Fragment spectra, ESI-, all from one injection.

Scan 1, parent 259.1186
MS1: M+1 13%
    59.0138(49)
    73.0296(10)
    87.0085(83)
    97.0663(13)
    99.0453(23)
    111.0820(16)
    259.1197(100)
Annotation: Assigned ions: 87.0085 C3H3O3-, 59.0138 C2H3O2-. The ion is C12H19O6-. tR 9.6 min. Energy setting: 30.

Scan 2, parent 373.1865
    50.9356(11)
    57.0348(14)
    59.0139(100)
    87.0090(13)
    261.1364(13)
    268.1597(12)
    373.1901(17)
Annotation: Fragment formulas: 87.0090 C3H3O3-, 59.0139 C2H3O2-, 57.0348 C3H5O-. The ion is C18H29O8-. tR 9.6 min. Energy setting: 30.

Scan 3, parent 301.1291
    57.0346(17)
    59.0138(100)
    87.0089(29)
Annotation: Fragments: 87.0089 C3H3O3-, 59.0138 C2H3O2-, 57.0346 C3H5O-. The ion is C14H21O7-. tR 9.6 min. Energy setting: 30.

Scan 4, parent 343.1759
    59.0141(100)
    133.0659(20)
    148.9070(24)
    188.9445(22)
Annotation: Fragments: 133.0659 C9H9O-, 59.0141 C2H3O2-. The ion is C17H27O7-. tR 9.6 min. Energy setting: 30.

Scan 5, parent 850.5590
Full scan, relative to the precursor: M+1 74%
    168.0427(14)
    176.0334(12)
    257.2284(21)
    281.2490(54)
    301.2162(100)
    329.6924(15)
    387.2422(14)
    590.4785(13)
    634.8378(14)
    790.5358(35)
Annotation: Main product ions: 590.4785 C36H64NO5-, 281.2490 C18H33O2-, 257.2284 C19H29-, 168.0427 C4H11NO4P-. Level 3: PC 18:1_20:5 | C46H80NO8P | [M+HCOO]-. Chain lengths come from the fragments; sn-positions and double-bond positions are open. tR 9.6 min. Energy setting: 30.

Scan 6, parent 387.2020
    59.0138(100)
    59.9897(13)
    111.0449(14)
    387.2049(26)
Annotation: Peaks explained: 111.0449 C6H7O2-, 59.0138 C2H3O2-. The ion is C19H31O8-. tR 9.6 min. Energy setting: 30.

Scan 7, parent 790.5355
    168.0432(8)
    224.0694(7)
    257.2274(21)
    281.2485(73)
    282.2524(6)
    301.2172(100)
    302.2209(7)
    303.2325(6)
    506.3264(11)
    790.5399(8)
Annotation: Fragment formulas: 506.3264 C25H49NO7P-, 301.2172 C20H29O2-, 281.2485 C18H33O2-, 257.2274 C19H29-. The ion is C45H77NO8P-. tR 9.6 min. Energy setting: 30.

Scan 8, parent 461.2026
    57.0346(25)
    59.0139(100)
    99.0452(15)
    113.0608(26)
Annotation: Assigned ions: 113.0608 C6H9O2-, 59.0139 C2H3O2-, 57.0346 C3H5O-. The ion is C21H33O11-. tR 9.6 min. Energy setting: 30.

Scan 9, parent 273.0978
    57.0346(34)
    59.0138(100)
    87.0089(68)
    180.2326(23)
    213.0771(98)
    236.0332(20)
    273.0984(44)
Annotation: Fragment formulas: 213.0771 C10H13O5-, 87.0089 C3H3O3-, 59.0138 C2H3O2-. The ion is C12H17O7-. tR 9.6 min. Energy setting: 30.

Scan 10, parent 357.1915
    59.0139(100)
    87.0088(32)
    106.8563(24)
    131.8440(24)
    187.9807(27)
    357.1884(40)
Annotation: Fragment formulas: 87.0088 C3H3O3-, 59.0139 C2H3O2-. The ion is C18H29O7-. tR 9.6 min. Energy setting: 30.

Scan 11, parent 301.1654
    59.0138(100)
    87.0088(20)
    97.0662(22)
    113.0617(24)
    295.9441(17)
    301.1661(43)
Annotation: The ion is C15H25O6-. tR 9.7 min. Energy setting: 30.

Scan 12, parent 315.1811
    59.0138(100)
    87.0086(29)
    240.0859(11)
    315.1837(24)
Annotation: Assigned ions: 87.0086 C3H3O3-, 59.0138 C2H3O2-. The ion is C16H27O6-. tR 9.7 min. Energy setting: 30.

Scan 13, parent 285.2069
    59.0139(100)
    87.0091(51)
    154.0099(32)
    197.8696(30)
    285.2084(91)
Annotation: Assigned ions: 87.0091 C3H3O3-, 59.0139 C2H3O2-. The ion is C16H29O4-. tR 9.7 min. Energy setting: 30.

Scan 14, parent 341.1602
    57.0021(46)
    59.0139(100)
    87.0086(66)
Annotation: The ion is C17H25O7-. tR 9.7 min. Energy setting: 30.

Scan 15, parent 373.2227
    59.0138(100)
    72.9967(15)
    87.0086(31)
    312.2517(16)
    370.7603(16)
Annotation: Main product ions: 87.0086 C3H3O3-, 59.0138 C2H3O2-. The ion is C19H33O7-. tR 9.7 min. Energy setting: 30.

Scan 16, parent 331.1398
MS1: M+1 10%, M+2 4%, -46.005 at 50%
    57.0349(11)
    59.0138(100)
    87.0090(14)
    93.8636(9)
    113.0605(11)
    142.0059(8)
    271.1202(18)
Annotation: Fragment formulas: 113.0605 C6H9O2-, 87.0090 C3H3O3-, 59.0138 C2H3O2-. The ion is C15H23O8-. tR 9.7 min. Energy setting: 30.

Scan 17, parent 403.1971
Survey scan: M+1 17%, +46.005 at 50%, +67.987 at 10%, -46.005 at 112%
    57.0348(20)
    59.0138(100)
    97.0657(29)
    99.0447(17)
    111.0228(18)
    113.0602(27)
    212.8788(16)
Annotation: Fragment formulas: 113.0602 C6H9O2-, 97.0657 C6H9O-, 59.0138 C2H3O2-. The ion is C19H31O9-. tR 9.7 min. Energy setting: 30.

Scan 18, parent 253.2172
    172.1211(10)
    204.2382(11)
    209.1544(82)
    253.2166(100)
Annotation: The ion is C16H29O2-. May be an in-source fragment. tR 9.7 min. Energy setting: 30.

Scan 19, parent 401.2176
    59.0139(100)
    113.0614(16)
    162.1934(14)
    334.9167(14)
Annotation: Peaks explained: 113.0614 C6H9O2-, 59.0139 C2H3O2-. The ion is C20H33O8-. tR 9.7 min. Energy setting: 30.

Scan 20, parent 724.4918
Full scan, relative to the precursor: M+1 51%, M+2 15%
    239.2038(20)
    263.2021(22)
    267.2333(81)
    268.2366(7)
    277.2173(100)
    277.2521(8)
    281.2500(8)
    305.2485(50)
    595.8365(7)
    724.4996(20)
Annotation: Fragments: 305.2485 C20H33O2-, 277.2173 C18H29O2-, 267.2333 C17H31O2-. Lipid: PE 17:1_18:3 (C40H72NO8P, [M-H]-). Double-bond positions are not determined. tR 9.7 min. Energy setting: 30.

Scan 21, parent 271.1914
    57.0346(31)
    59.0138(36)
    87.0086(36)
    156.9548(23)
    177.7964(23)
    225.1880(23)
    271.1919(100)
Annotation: Assigned ions: 87.0086 C3H3O3-, 59.0138 C2H3O2-, 57.0346 C3H5O-. The ion is C15H27O4-. tR 9.7 min. Energy setting: 30.

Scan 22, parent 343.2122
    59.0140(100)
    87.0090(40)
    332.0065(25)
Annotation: Assigned ions: 87.0090 C3H3O3-, 59.0140 C2H3O2-. The ion is C18H31O6-. tR 9.7 min. Energy setting: 30.

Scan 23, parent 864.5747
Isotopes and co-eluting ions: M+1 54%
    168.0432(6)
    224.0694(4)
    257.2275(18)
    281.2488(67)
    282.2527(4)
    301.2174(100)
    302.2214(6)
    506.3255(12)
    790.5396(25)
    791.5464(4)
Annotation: Peaks explained: 790.5396 C45H77NO8P-, 301.2174 C20H29O2-, 281.2488 C18H33O2-, 257.2275 C19H29-. PC 18:1_20:5, C46H80NO8P, [M+CH3COO]-; phosphatidylcholine by its class-specific fragments. Double-bond positions are not determined. tR 9.7 min. Energy setting: 30.

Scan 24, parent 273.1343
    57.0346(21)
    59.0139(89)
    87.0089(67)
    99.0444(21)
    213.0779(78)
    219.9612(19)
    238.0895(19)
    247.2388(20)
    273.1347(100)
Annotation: Fragments: 99.0444 C5H7O2-, 87.0089 C3H3O3-, 59.0139 C2H3O2-, 57.0346 C3H5O-. The ion is C13H21O6-. tR 9.7 min. Energy setting: 30.

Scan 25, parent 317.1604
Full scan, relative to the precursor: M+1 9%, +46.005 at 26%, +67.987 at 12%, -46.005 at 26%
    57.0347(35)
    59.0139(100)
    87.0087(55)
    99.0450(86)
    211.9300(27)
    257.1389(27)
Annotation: The ion is C15H25O7-. tR 9.7 min. Energy setting: 30.

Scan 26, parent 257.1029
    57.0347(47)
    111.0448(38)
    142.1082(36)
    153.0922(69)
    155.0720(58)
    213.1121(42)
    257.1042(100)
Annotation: The ion is C12H17O6-. tR 9.7 min. Energy setting: 30.
Candidates for C12H18O6 [M-H]-, with the chance of each: CC(=O)C(C(C)=O)(C(=O)O)C(=O)COC(C)(C)C 0.16 | none of these 0.84

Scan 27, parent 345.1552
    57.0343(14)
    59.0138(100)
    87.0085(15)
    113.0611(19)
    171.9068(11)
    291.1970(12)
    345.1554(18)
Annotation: Peaks explained: 113.0611 C6H9O2-, 87.0085 C3H3O3-, 59.0138 C2H3O2-, 57.0343 C3H5O-. The ion is C16H25O8-. tR 9.7 min. Energy setting: 30.

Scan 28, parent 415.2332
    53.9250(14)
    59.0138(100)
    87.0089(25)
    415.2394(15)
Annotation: Assigned ions: 87.0089 C3H3O3-, 59.0138 C2H3O2-. The ion is C21H35O8-. tR 9.7 min. Energy setting: 30.

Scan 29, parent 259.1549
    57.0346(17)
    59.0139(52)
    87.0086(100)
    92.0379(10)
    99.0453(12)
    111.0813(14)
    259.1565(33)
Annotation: Fragment formulas: 87.0086 C3H3O3-, 59.0139 C2H3O2-, 57.0346 C3H5O-. The ion is C13H23O5-. tR 9.7 min. Energy setting: 30.

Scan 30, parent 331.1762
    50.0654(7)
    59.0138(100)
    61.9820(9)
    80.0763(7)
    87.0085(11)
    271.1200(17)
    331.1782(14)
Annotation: Assigned ions: 87.0085 C3H3O3-, 59.0138 C2H3O2-. The ion is C16H27O7-. tR 9.7 min. Energy setting: 30.

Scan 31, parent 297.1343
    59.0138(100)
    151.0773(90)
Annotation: The ion is C15H21O6-. This ion alone may not settle the call. tR 9.7 min. Energy setting: 30.

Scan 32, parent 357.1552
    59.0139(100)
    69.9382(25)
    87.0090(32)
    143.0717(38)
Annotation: Fragment formulas: 143.0717 C7H11O3-, 87.0090 C3H3O3-, 59.0139 C2H3O2-. The ion is C17H25O8-. tR 9.7 min. Energy setting: 30.

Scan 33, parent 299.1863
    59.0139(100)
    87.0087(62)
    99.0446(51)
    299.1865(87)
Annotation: Fragments: 87.0087 C3H3O3-, 59.0139 C2H3O2-. The ion is C16H27O5-. tR 9.7 min. Energy setting: 30.

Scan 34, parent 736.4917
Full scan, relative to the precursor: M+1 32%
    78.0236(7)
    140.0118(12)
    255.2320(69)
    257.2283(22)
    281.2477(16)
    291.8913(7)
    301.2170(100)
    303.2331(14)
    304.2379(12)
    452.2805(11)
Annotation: Main product ions: 303.2331 C20H31O2-, 301.2170 C20H29O2-, 281.2477 C18H33O2-, 257.2283 C19H29-, 255.2320 C16H31O2-, 140.0118 C2H7NO4P-. [M-H]- of PE 16:0_20:5, C41H72NO8P (rule-based lipid annotation). tR 9.7 min. Energy setting: 30.

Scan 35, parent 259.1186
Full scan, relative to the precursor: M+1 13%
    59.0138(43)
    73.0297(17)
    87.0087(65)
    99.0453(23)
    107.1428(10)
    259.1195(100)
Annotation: Main product ions: 99.0453 C5H7O2-, 87.0087 C3H3O3-, 73.0297 C3H5O2-, 59.0138 C2H3O2-. The ion is C12H19O6-. tR 9.7 min. Energy setting: 30.

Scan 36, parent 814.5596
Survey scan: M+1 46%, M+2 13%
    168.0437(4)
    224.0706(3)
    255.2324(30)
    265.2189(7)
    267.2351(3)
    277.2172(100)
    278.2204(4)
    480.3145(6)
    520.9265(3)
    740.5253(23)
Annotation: Peaks explained: 740.5253 C41H75NO8P-, 277.2172 C18H29O2-, 255.2324 C16H31O2-. Head-group and chain ions give phosphatidylcholine: PC 16:0_18:3, C42H78NO8P, [M+CH3COO]-. tR 9.7 min. Energy setting: 30.

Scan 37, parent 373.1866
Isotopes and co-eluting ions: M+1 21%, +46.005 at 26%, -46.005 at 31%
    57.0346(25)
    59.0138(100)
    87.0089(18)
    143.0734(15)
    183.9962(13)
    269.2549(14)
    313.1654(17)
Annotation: Peaks explained: 87.0089 C3H3O3-, 59.0138 C2H3O2-, 57.0346 C3H5O-. The ion is C18H29O8-. tR 9.7 min. Energy setting: 30.

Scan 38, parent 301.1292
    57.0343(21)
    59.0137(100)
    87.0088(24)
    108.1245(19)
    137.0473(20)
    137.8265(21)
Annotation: Fragments: 87.0088 C3H3O3-, 59.0137 C2H3O2-. The ion is C14H21O7-. tR 9.7 min. Energy setting: 30.

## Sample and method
Instrument: Thermo Orbitrap ID-X Tribrid
Sample: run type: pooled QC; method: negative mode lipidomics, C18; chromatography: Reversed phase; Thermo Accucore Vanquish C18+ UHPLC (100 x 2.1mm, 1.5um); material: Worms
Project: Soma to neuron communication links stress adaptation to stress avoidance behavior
